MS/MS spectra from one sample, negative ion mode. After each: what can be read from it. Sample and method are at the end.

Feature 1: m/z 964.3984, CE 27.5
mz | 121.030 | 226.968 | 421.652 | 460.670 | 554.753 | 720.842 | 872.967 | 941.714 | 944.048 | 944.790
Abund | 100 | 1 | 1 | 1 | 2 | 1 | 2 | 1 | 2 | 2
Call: Not annotated.

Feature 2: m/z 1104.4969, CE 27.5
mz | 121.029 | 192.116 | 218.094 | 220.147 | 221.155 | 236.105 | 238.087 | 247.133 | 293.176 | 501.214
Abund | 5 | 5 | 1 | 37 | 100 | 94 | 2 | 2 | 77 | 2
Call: Unassigned.

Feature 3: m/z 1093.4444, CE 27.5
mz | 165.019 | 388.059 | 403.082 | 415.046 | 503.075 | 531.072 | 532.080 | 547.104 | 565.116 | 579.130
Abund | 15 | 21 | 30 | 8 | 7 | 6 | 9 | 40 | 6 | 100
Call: Unassigned.

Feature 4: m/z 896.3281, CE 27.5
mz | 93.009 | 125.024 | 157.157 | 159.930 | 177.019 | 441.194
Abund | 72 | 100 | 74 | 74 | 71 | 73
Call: No annotation.

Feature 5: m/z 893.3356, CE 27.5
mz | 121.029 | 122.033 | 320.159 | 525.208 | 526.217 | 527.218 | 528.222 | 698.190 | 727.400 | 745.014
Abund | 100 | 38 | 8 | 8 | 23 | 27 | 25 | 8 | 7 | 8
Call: Not annotated.

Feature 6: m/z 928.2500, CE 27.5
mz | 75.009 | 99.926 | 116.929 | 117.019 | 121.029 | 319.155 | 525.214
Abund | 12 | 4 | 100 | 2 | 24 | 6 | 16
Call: Not annotated.

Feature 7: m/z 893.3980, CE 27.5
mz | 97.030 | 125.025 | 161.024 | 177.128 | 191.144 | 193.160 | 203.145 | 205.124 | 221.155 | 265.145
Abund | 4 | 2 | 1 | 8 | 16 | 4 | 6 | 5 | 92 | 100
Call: Not annotated.

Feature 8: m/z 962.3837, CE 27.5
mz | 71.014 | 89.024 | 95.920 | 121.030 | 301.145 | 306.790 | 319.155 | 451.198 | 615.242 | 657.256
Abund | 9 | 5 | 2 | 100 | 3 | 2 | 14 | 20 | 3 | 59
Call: Not annotated.

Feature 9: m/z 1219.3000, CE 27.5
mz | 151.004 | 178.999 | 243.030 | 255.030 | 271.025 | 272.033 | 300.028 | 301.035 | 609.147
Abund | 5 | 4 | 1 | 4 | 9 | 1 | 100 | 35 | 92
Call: C27H30O16, seen as [2M-H]-. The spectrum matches RUTIN, CC1OC(OCC2OC(Oc3c(-c4ccc(O)c(O)c4)oc4cc(O)cc(O)c4c3=O)C(O)C(O)C2O)C(O)C(O)C1O (MSI level 2). The isomer CC1OC(OCC2OC(Oc3c(-c4cccc(O)c4O)oc4cc(O)cc(O)c4c3=O)C(O)C(O)C2O)C(O)C(O)C1O fits about as well. Compound class: Phenylpropanoids and polyketides / Flavonoids. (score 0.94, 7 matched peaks).

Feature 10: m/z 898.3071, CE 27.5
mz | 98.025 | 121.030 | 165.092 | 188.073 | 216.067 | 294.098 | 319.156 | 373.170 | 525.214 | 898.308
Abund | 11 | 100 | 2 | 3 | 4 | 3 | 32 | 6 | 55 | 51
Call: Unassigned.

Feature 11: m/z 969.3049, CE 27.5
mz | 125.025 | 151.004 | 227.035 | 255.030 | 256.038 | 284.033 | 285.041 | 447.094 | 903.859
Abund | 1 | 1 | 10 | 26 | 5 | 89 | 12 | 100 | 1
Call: No annotation.

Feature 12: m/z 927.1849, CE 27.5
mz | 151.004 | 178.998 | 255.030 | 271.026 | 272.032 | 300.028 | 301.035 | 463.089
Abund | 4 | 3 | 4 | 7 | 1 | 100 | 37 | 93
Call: Ion formula C42H39O24-; adduct and structure open. Class: Flavonoids. Estimated probability 1.00.

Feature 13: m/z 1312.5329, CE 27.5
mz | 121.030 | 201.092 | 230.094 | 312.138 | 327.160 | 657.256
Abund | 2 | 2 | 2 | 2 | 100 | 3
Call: No confident match or formula.

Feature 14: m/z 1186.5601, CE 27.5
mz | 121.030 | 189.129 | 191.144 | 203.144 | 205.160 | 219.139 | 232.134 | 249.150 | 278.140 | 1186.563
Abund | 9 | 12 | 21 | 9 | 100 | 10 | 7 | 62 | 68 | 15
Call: Not annotated.

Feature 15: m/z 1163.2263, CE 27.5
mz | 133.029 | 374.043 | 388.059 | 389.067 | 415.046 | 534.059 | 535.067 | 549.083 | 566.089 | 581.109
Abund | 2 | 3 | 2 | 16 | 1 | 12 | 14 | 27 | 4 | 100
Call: No confident match or formula.

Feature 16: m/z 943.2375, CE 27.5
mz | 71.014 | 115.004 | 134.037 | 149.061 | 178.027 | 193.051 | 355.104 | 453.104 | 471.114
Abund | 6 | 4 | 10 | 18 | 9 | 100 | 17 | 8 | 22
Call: No confident match or formula.

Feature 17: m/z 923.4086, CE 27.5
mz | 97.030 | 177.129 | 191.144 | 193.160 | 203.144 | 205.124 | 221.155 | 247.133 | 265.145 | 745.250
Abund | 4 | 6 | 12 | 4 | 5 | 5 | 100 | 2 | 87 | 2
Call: No confident match or formula.

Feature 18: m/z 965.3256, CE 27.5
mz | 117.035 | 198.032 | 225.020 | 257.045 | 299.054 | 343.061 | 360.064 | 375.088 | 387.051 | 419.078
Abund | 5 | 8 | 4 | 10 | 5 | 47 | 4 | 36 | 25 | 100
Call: Not annotated.

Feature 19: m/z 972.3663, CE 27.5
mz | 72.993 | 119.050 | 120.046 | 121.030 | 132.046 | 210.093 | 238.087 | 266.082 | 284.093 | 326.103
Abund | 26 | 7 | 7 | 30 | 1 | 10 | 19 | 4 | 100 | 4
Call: C51H58NO18-; most likely C50H57NO16 as [M+HCOO]-. No structure assigned. Class: Prenol lipids. Estimated probability 0.92.

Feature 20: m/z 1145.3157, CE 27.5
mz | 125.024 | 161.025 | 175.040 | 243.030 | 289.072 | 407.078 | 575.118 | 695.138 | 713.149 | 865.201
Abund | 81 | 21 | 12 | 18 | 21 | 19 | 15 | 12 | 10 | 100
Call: Unassigned.

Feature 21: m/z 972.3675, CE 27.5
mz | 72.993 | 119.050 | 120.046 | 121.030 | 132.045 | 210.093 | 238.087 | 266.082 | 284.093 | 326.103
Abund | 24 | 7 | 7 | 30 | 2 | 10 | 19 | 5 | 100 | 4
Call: Fragments: 284.093 C16H14NO4-, 121.030 C7H5O2-, 72.993 C2HO3-. C51H58NO18-; most likely C50H57NO16 as [M+HCOO]-. No structure assigned. Class: Prenol lipids. Estimated probability 0.92.

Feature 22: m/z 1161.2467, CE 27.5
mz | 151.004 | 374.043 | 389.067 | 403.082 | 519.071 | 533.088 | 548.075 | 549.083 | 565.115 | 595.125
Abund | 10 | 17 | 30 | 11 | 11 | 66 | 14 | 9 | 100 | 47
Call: No annotation.

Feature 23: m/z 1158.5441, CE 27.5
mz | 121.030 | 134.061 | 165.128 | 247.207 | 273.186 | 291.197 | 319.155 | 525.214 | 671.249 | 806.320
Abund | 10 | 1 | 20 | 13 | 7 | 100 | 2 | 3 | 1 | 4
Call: Unassigned.

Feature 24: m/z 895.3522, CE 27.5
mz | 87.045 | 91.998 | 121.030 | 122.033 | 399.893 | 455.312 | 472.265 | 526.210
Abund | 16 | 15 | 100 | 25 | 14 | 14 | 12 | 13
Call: Not annotated.

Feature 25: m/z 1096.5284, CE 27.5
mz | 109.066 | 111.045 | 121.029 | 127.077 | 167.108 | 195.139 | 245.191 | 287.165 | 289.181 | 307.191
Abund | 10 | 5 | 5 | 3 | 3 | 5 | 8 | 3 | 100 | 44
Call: Not annotated.

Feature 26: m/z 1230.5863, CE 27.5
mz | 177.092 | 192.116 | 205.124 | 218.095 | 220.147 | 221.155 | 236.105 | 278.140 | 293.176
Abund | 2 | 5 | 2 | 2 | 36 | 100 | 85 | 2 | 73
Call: No annotation.

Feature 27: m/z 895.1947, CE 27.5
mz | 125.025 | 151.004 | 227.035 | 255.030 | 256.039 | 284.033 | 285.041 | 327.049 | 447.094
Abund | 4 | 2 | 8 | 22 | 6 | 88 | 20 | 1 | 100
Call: Assigned ions: 447.094 C21H19O11-, 285.041 C15H9O6-, 227.035 C13H7O4-. Tentative composition C42H39O22-. Class: Flavonoids. Estimated probability 0.89.

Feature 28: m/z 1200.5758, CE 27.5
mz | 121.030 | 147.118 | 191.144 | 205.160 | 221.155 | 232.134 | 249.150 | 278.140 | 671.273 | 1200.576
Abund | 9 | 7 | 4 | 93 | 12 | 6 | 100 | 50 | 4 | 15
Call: No annotation.

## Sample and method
Source given for the study: Taxus wallichiana var. chinensis
MS platform: Q Exactive
Data set: Reference metabolome of Taxus wallichiana var. chinensis, several tissues, redundant spectra removed
